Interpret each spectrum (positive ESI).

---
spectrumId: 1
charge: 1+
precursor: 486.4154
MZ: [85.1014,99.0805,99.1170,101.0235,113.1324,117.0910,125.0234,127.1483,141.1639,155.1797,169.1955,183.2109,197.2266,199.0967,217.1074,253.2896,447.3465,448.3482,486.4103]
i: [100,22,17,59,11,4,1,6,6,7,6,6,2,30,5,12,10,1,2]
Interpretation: Composition C28H56NO5+; not identified further. Confidence 1.00. Retention 6.5 min.
Peak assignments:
  85.1014 = C6H13+
  99.0805 = C6H11O+
  99.1170 = C7H15+
  101.0235 = C4H5O3+
  113.1324 = C8H17+
  117.0910 = C6H13O2+
  127.1483 = C9H19+
  141.1639 = C10H21+
  155.1797 = C11H23+
  169.1955 = C12H25+
  183.2109 = C13H27+
  199.0967 = C10H15O4+
  217.1074 = C10H17O5+
  253.2896 = C18H37+
  486.4103 = C28H56NO5+ precursor

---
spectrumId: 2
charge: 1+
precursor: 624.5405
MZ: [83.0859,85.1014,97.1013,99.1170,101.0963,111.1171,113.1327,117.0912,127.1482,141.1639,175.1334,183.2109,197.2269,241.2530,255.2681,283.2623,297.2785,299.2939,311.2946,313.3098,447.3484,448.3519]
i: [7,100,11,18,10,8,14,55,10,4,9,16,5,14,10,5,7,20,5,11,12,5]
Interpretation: Ion C34H74NO8+, likely [M+NH4]+ of C34H70O8; structure open. Likely class: Organooxygen compounds. Confidence 0.95. Retention 6.5 min.
Peak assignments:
  83.0859 = C6H11+
  85.1014 = C6H13+
  97.1013 = C7H13+
  99.1170 = C7H15+
  101.0963 = C6H13O+
  111.1171 = C8H15+
  113.1327 = C8H17+
  117.0912 = C6H13O2+
  127.1482 = C9H19+
  141.1639 = C10H21+
  175.1334 = C9H19O3+
  183.2109 = C13H27+
  197.2269 = C14H29+
  241.2530 = C16H33O+
  255.2681 = C17H35O+
  283.2623 = C18H35O2+
  297.2785 = C19H37O2+
  299.2939 = C19H39O2+
  311.2946 = C20H39O2+
  313.3098 = C20H41O2+
Ranked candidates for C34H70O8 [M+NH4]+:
  CCCCCCCCCCCCCOCC(C)OCC(C)OCC(C)OCC(C)OCC(C)OCC(C)OCC(C)O (in silico), p=0.21
  not listed, p=0.79

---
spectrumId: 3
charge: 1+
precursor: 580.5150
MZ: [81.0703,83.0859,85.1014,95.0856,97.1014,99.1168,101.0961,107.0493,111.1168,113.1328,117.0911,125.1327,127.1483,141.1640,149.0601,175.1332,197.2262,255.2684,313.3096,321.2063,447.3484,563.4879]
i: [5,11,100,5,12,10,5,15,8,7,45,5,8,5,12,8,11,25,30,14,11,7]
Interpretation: Ion C32H70NO7+, likely [M+NH4]+ of C32H66O7; structure open. Likely class: Organooxygen compounds. Confidence 0.90. Retention 6.6 min.
Peak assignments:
  81.0703 = C6H9+
  83.0859 = C6H11+
  85.1014 = C6H13+
  95.0856 = C7H11+
  97.1014 = C7H13+
  99.1168 = C7H15+
  101.0961 = C6H13O+
  107.0493 = C7H7O+
  111.1168 = C8H15+
  113.1328 = C8H17+
  117.0911 = C6H13O2+
  125.1327 = C9H17+
  127.1483 = C9H19+
  141.1640 = C10H21+
  149.0601 = C9H9O2+
  175.1332 = C9H19O3+
  197.2262 = C14H29+
  255.2684 = C17H35O+
  313.3096 = C20H41O2+
  563.4879 = C32H67O7+ (NH3 lost)
Ranked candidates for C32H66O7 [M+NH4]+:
  CCCCCCCCCCCCCCOCC(C)OCC(C)OCC(C)OCC(C)OCC(C)OCC(C)O (in silico), p=0.19
  not listed, p=0.81

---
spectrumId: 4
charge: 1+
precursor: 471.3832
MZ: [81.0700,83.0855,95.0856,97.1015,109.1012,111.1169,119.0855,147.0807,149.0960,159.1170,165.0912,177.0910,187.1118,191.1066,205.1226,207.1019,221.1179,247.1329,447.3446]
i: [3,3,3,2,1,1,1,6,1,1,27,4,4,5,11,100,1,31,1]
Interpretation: Composition C31H51O3+; not identified further. Likely class: Prenol lipids. Confidence 1.00. Retention 6.6 min.
Peak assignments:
  147.0807 = C10H11O+
  165.0912 = C10H13O2+
  191.1066 = C12H15O2+
  205.1226 = C13H17O2+
  207.1019 = C12H15O3+
  247.1329 = C15H19O3+

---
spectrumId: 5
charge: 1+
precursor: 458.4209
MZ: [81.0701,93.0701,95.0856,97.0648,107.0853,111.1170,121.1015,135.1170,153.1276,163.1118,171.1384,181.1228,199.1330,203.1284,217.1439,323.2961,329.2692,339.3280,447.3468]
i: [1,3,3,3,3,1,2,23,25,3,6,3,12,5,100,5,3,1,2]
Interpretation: Composition C27H56NO4+; not identified further. Likely class: Fatty Acyls. Confidence 0.97. Retention 6.7 min.
Peak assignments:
  135.1170 = C10H15+
  153.1276 = C10H17O+
  171.1384 = C10H19O2+
  199.1330 = C11H19O3+
  203.1284 = C10H19O4+
  217.1439 = C11H21O4+

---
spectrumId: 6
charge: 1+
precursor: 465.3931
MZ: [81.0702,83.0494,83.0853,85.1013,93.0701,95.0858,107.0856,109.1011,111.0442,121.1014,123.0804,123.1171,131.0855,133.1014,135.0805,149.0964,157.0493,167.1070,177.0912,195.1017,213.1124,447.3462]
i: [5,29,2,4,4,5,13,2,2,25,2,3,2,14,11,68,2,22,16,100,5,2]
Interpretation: Best ion formula, uncertain: C29H53O4+. Confidence 0.58. Retention 6.7 min.
Peak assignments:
  81.0702 = C6H9+
  83.0494 = C5H7O+
  85.1013 = C6H13+
  93.0701 = C7H9+
  95.0858 = C7H11+
  107.0856 = C8H11+
  121.1014 = C9H13+
  133.1014 = C10H13+
  135.0805 = C9H11O+
  149.0964 = C10H13O+
  167.1070 = C10H15O2+
  177.0912 = C11H13O2+
  195.1017 = C11H15O3+
  213.1124 = C11H17O4+

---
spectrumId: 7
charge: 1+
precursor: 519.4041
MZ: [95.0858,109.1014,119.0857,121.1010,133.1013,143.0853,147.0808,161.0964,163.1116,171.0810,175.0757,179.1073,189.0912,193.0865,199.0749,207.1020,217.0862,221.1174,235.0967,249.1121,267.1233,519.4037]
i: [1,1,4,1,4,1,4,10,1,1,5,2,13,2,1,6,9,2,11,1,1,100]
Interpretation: Best ion formula, uncertain: C32H55O5+. Confidence 0.70. Retention 6.7 min.
Peak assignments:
  95.0858 = C7H11+
  109.1014 = C8H13+
  119.0857 = C9H11+
  121.1010 = C9H13+
  133.1013 = C10H13+
  143.0853 = C11H11+
  147.0808 = C10H11O+
  161.0964 = C11H13O+
  163.1116 = C11H15O+
  171.0810 = C12H11O+
  175.0757 = C11H11O2+
  179.1073 = C11H15O2+
  189.0912 = C12H13O2+
  193.0865 = C11H13O3+
  199.0749 = C13H11O2+
  207.1020 = C12H15O3+
  217.0862 = C13H13O3+
  221.1174 = C13H17O3+
  235.0967 = C13H15O4+
  249.1121 = C14H17O4+
  267.1233 = C14H19O5+
  519.4037 = C32H55O5+ precursor

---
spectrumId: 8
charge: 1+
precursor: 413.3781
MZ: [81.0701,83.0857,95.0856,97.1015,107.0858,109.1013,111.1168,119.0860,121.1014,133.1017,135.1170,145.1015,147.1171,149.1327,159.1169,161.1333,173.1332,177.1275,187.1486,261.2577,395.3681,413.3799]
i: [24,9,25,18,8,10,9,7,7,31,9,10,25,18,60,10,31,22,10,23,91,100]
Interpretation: Composition C29H49O+; not identified further. Likely class: Steroids and steroid derivatives. Confidence 1.00. Retention 6.8 min.
Peak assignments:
  81.0701 = C6H9+
  83.0857 = C6H11+
  95.0856 = C7H11+
  97.1015 = C7H13+
  107.0858 = C8H11+
  109.1013 = C8H13+
  111.1168 = C8H15+
  119.0860 = C9H11+
  121.1014 = C9H13+
  133.1017 = C10H13+
  135.1170 = C10H15+
  145.1015 = C11H13+
  147.1171 = C11H15+
  149.1327 = C11H17+
  159.1169 = C12H15+
  161.1333 = C12H17+
  173.1332 = C13H17+
  177.1275 = C12H17O+
  187.1486 = C14H19+
  261.2577 = C19H33+ (C10H16O lost)
  395.3681 = C29H47+ (H2O lost)
  413.3799 = C29H49O+ precursor

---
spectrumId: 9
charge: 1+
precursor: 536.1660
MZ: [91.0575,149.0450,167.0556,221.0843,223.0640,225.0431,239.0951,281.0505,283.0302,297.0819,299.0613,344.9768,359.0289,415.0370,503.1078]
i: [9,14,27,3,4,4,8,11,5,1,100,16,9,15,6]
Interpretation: No confident match or formula. Retention 6.9 min.

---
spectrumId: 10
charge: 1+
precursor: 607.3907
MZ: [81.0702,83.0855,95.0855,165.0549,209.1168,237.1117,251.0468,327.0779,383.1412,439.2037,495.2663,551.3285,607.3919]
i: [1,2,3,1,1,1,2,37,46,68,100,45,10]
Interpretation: Ion C38H56O4P+, likely [M+H]+ of C38H55O4P; structure open. Likely class: Organic phosphoric acids and derivatives. Confidence 0.97. Retention 6.9 min.
Peak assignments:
  327.0779 = C18H16O4P+
  383.1412 = C22H24O4P+
  439.2037 = C26H32O4P+ (C12H24 lost)
  495.2663 = C30H40O4P+ (C8H16 lost)
  551.3285 = C34H48O4P+ (C4H8 lost)
  607.3919 = C38H56O4P+ precursor
Ranked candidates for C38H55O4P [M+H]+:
  CC(C)(C)c1ccc(OP(=O)(Oc2ccc(C(C)(C)C)cc2C(C)(C)C)Oc2ccc(C(C)(C)C)cc2C(C)(C)C)cc1 (in silico), p=0.15
  (2-tert-butylphenyl) bis(2,4-ditert-butylphenyl) phosphate, CC(C)(C)c1ccc(OP(=O)(Oc2ccccc2C(C)(C)C)Oc2ccc(C(C)(C)C)cc2C(C)(C)C)c(C(C)(C)C)c1, p=0.14
  not listed, p=0.71

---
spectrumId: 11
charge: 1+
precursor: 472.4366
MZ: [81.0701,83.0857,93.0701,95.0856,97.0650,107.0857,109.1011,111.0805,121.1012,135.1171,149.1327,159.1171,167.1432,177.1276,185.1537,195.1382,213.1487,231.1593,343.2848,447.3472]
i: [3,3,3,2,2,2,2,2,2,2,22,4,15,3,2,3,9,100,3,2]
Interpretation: Ion C28H58NO4+, likely [M+NH4]+ of C28H54O4; structure open. Confidence 0.99. Retention 6.9 min.
Peak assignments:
  149.1327 = C11H17+
  159.1171 = C12H15+
  167.1432 = C11H19O+
  213.1487 = C12H21O3+
  231.1593 = C12H23O4+
Ranked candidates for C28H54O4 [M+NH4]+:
  bis(2-ethylhexyl) dodecanedioate, CCCCC(CC)COC(=O)CCCCCCCCCCC(=O)OCC(CC)CCCC, p=0.13
  not listed, p=0.87

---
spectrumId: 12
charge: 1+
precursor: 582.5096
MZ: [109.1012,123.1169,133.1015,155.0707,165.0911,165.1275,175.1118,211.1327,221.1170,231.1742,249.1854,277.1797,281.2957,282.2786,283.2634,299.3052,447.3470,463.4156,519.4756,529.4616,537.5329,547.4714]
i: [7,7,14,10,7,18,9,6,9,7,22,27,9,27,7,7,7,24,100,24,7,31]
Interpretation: Composition C35H68NO5+; not identified further. Confidence 0.97. Retention 6.9 min.
Peak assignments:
  109.1012 = C8H13+
  123.1169 = C9H15+
  133.1015 = C10H13+
  155.0707 = C8H11O3+
  165.0911 = C10H13O2+
  165.1275 = C11H17O+
  175.1118 = C12H15O+
  211.1327 = C12H19O3+
  221.1170 = C13H17O3+
  231.1742 = C16H23O+
  249.1854 = C16H25O2+
  277.1797 = C17H25O3+
  282.2786 = C18H36NO+
  283.2634 = C18H35O2+
  463.4156 = C30H55O3+ (C5H13NO2 lost)
  519.4756 = C34H63O3+ (CH5NO2 lost)
  529.4616 = C35H61O3+ (2 H2O + NH3 lost)
  547.4714 = C35H63O4+ (H2O + NH3 lost)

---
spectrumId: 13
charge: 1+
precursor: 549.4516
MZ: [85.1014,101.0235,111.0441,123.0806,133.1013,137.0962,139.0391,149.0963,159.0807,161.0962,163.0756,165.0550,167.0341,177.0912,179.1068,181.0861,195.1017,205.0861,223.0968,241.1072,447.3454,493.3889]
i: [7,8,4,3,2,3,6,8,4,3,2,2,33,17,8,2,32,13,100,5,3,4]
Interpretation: Composition C34H61O5+; not identified further. This ion alone may not settle the call. Confidence 0.95. Retention 6.9 min.
Peak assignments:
  85.1014 = C6H13+
  101.0235 = C4H5O3+
  139.0391 = C7H7O3+
  149.0963 = C10H13O+
  159.0807 = C11H11O+
  167.0341 = C8H7O4+
  177.0912 = C11H13O2+
  179.1068 = C11H15O2+
  195.1017 = C11H15O3+
  205.0861 = C12H13O3+
  223.0968 = C12H15O4+
  241.1072 = C12H17O5+

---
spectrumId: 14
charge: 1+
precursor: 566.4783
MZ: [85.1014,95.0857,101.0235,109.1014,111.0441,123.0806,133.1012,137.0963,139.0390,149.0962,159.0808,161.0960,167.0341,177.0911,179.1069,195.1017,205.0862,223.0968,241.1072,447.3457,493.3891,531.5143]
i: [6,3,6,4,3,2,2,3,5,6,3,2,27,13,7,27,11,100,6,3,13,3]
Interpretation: Ion C34H64NO5+, likely [M+NH4]+ of C34H60O5; structure open. Confidence 0.95. Retention 6.9 min.
Peak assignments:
  85.1014 = C6H13+
  101.0235 = C4H5O3+
  139.0390 = C7H7O3+
  149.0962 = C10H13O+
  167.0341 = C8H7O4+
  177.0911 = C11H13O2+
  179.1069 = C11H15O2+
  195.1017 = C11H15O3+
  205.0862 = C12H13O3+
  223.0968 = C12H15O4+
  241.1072 = C12H17O5+
  493.3891 = C30H53O5+ (C4H11N lost)

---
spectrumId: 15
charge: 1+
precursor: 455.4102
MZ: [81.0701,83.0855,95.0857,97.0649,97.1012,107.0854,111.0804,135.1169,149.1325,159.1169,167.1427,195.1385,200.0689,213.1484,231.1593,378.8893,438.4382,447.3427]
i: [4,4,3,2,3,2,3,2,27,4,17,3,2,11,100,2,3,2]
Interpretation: Ion C28H55O4+, likely [M+H]+ of C28H54O4; structure open. Likely class: Fatty Acyls. Confidence 0.95. Retention 6.9 min.
Peak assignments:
  149.1325 = C11H17+
  159.1169 = C12H15+
  167.1427 = C11H19O+
  213.1484 = C12H21O3+
  231.1593 = C12H23O4+
Ranked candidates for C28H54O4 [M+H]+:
  bis(2-ethylhexyl) dodecanedioate, CCCCC(CC)COC(=O)CCCCCCCCCCC(=O)OCC(CC)CCCC, p=0.14
  12-hexadecoxy-12-oxododecanoic acid, CCCCCCCCCCCCCCCCOC(=O)CCCCCCCCCCC(=O)O, p=0.07
  not listed, p=0.79

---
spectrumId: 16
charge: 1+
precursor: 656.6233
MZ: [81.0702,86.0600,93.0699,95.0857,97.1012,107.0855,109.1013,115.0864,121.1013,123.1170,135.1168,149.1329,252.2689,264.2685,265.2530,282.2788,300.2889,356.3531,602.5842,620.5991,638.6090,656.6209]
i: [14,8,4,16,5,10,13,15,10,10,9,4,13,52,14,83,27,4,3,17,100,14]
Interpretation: Ion C40H82NO5+, likely [M+H]+ of C40H81NO5; structure open. Likely class: Sphingolipids. Confidence 0.94. Retention 7.0 min.
Peak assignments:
  81.0702 = C6H9+
  86.0600 = C4H8NO+
  93.0699 = C7H9+
  95.0857 = C7H11+
  97.1012 = C7H13+
  107.0855 = C8H11+
  109.1013 = C8H13+
  121.1013 = C9H13+
  123.1170 = C9H15+
  135.1168 = C10H15+
  252.2689 = C17H34N+
  264.2685 = C18H34N+
  265.2530 = C18H33O+
  282.2788 = C18H36NO+
  300.2889 = C18H38NO2+
  356.3531 = C22H46NO2+
  620.5991 = C40H78NO3+ (2 H2O lost)
  638.6090 = C40H80NO4+ (H2O lost)
  656.6209 = C40H82NO5+ precursor

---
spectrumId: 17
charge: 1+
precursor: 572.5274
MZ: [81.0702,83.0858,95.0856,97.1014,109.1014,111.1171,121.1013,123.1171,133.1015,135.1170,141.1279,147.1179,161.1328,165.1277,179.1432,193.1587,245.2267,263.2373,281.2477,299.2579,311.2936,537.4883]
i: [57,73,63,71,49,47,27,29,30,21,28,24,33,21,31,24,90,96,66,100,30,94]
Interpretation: Ion C34H70NO5+, likely [M+NH4]+ of C34H66O5; structure open. Confidence 0.99. Retention 7.0 min.
Peak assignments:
  81.0702 = C6H9+
  83.0858 = C6H11+
  95.0856 = C7H11+
  97.1014 = C7H13+
  109.1014 = C8H13+
  111.1171 = C8H15+
  121.1013 = C9H13+
  123.1171 = C9H15+
  133.1015 = C10H13+
  135.1170 = C10H15+
  141.1279 = C9H17O+
  147.1179 = C11H15+
  161.1328 = C12H17+
  165.1277 = C11H17O+
  179.1432 = C12H19O+
  193.1587 = C13H21O+
  245.2267 = C18H29+
  263.2373 = C18H31O+
  281.2477 = C18H33O2+
  299.2579 = C18H35O3+
  311.2936 = C20H39O2+
  537.4883 = C34H65O4+ (H2O + NH3 lost)

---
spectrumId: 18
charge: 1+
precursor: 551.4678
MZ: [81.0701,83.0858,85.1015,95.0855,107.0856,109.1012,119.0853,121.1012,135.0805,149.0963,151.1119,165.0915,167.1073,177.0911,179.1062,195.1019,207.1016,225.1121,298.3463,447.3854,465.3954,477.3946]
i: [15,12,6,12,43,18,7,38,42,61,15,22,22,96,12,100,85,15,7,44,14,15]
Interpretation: Best ion formula, uncertain: C34H63O5+. This ion alone may not settle the call. Confidence 0.58. Retention 7.1 min.
Peak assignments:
  81.0701 = C6H9+
  83.0858 = C6H11+
  85.1015 = C6H13+
  95.0855 = C7H11+
  107.0856 = C8H11+
  109.1012 = C8H13+
  119.0853 = C9H11+
  121.1012 = C9H13+
  135.0805 = C9H11O+
  149.0963 = C10H13O+
  151.1119 = C10H15O+
  165.0915 = C10H13O2+
  167.1073 = C10H15O2+
  177.0911 = C11H13O2+
  179.1062 = C11H15O2+
  195.1019 = C11H15O3+
  207.1016 = C12H15O3+
  225.1121 = C12H17O4+
  447.3854 = C29H51O3+ (C5H12O2 lost)
  465.3954 = C29H53O4+ (C5H10O lost)
  477.3946 = C30H53O4+ (C4H10O lost)

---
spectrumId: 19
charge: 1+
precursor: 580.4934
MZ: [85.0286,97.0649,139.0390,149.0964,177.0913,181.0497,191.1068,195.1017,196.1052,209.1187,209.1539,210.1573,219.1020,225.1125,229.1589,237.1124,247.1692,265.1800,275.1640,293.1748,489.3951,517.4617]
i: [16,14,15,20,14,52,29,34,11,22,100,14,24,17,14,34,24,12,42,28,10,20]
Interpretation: Ion C35H66NO5+, likely [M+NH4]+ of C35H62O5; structure open. Confidence 0.98. Retention 7.1 min.
Peak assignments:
  85.0286 = C4H5O2+
  97.0649 = C6H9O+
  139.0390 = C7H7O3+
  149.0964 = C10H13O+
  177.0913 = C11H13O2+
  181.0497 = C9H9O4+
  191.1068 = C12H15O2+
  195.1017 = C11H15O3+
  209.1539 = C13H21O2+
  219.1020 = C13H15O3+
  225.1125 = C12H17O4+
  229.1589 = C16H21O+
  237.1124 = C13H17O4+
  247.1692 = C16H23O2+
  265.1800 = C16H25O3+
  275.1640 = C17H23O3+
  293.1748 = C17H25O4+
  517.4617 = C34H61O3+ (CH5NO2 lost)

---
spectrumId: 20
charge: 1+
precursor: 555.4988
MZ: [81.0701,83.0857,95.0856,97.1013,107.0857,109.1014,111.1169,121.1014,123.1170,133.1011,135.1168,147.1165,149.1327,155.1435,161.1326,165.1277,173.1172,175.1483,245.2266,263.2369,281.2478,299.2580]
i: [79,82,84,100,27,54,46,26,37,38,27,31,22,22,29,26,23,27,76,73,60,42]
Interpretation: Ion C34H67O5+, likely [M+H]+ of C34H66O5; structure open. Confidence 0.81. Retention 7.2 min.
Peak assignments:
  81.0701 = C6H9+
  83.0857 = C6H11+
  95.0856 = C7H11+
  97.1013 = C7H13+
  107.0857 = C8H11+
  109.1014 = C8H13+
  111.1169 = C8H15+
  121.1014 = C9H13+
  123.1170 = C9H15+
  133.1011 = C10H13+
  135.1168 = C10H15+
  147.1165 = C11H15+
  149.1327 = C11H17+
  155.1435 = C10H19O+
  161.1326 = C12H17+
  165.1277 = C11H17O+
  173.1172 = C9H17O3+
  175.1483 = C13H19+
  245.2266 = C18H29+
  263.2369 = C18H31O+
  281.2478 = C18H33O2+
  299.2580 = C18H35O3+

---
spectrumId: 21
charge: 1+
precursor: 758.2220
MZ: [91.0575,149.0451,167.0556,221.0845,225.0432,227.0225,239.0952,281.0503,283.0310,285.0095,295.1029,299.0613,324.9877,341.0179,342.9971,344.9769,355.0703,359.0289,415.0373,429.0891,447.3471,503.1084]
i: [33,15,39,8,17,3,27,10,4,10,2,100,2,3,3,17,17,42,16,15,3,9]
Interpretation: No confident match or formula. Retention 7.2 min.

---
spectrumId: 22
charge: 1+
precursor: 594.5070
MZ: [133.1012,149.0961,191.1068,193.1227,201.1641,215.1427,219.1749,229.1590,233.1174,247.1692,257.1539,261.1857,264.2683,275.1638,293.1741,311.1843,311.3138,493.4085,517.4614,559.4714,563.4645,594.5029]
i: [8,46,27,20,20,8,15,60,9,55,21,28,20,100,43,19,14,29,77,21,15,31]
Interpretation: Composition C36H68NO5+; not identified further. Confidence 0.94. Retention 7.2 min.
Peak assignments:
  133.1012 = C10H13+
  149.0961 = C10H13O+
  191.1068 = C12H15O2+
  193.1227 = C12H17O2+
  201.1641 = C15H21+
  215.1427 = C15H19O+
  219.1749 = C15H23O+
  229.1590 = C16H21O+
  233.1174 = C14H17O3+
  247.1692 = C16H23O2+
  257.1539 = C17H21O2+
  261.1857 = C17H25O2+
  264.2683 = C18H34N+
  275.1638 = C17H23O3+
  293.1741 = C17H25O4+
  311.1843 = C17H27O5+
  517.4614 = C34H61O3+ (C2H7NO2 lost)
  559.4714 = C36H63O4+ (H2O + NH3 lost)
  594.5029 = C36H68NO5+ precursor

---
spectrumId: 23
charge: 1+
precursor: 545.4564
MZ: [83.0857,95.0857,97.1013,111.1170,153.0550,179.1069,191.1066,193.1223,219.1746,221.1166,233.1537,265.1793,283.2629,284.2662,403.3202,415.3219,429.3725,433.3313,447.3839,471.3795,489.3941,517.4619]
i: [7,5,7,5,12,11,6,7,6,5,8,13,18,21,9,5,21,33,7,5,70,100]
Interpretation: Composition C35H61O4+; not identified further. Confidence 0.96. Retention 7.2 min.
Peak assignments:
  83.0857 = C6H11+
  95.0857 = C7H11+
  97.1013 = C7H13+
  111.1170 = C8H15+
  153.0550 = C8H9O3+
  179.1069 = C11H15O2+
  191.1066 = C12H15O2+
  193.1223 = C12H17O2+
  219.1746 = C15H23O+
  221.1166 = C13H17O3+
  233.1537 = C15H21O2+
  265.1793 = C16H25O3+
  283.2629 = C18H35O2+
  403.3202 = C26H43O3+ (C9H18O lost)
  415.3219 = C27H43O3+ (C8H18O lost)
  429.3725 = C29H49O2+ (C6H12O2 lost)
  433.3313 = C27H45O4+ (C8H16 lost)
  447.3839 = C29H51O3+ (C6H10O lost)
  489.3941 = C31H53O4+ (C4H8 lost)
  517.4619 = C34H61O3+ (CO lost)

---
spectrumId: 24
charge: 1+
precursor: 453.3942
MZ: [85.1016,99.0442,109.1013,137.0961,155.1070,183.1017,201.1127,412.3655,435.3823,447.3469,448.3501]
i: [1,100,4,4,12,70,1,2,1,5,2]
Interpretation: Best ion formula, uncertain: C28H53O4+. Confidence 0.70. Retention 7.3 min.
Peak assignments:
  99.0442 = C5H7O2+
  155.1070 = C9H15O2+
  183.1017 = C10H15O3+

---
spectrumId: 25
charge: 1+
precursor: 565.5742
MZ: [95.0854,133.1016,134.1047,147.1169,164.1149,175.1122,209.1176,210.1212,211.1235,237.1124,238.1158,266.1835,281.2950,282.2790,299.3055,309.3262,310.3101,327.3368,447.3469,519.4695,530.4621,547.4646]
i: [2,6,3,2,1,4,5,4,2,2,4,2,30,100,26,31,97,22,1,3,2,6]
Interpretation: Not annotated. Retention 7.3 min.

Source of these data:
Source: Amycolatopsis
Acquired on: Q-Exactive
Preparation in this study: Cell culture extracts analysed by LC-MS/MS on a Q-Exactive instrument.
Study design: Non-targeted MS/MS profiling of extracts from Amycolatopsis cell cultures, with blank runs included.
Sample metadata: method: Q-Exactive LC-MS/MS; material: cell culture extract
Data set: Amycolatopsis Extracts
MassIVE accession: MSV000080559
